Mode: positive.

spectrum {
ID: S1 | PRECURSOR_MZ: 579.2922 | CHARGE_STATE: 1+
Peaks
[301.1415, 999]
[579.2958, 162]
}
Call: Composition C32H44NaO8+; not identified further. tR 7.8 min.

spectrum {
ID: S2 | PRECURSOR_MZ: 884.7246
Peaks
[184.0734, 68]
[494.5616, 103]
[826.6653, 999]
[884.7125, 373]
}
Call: Unassigned. tR 7.7 min.

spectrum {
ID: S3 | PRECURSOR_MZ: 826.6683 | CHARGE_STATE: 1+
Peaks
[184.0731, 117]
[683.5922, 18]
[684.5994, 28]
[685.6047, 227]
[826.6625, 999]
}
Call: [M+H]+ of PC O-40:3, C48H92NO7P (rule-based lipid annotation). Possibly an in-source product of S2. tR 7.7 min.

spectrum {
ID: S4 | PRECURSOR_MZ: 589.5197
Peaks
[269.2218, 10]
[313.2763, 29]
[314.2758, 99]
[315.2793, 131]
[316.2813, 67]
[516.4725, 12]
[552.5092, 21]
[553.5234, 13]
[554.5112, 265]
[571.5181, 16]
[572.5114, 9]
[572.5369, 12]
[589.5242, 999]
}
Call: Not annotated. tR 7.8 min.

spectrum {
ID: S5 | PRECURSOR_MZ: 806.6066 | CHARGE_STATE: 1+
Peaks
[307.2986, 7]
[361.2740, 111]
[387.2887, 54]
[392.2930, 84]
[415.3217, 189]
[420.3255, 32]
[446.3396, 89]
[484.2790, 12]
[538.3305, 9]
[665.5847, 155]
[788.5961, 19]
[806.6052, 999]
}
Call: C47H85NO7P+; most likely C47H84NO7P as [M+H]+. No structure assigned. tR 7.7 min.

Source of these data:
Organism or sample type: Mus musculus
Treatment: adipocyte conditioned medium, palmitate + oleate
Method: QTOF positive mode
Genotype: RAGE knockout
Material: macrophages
Data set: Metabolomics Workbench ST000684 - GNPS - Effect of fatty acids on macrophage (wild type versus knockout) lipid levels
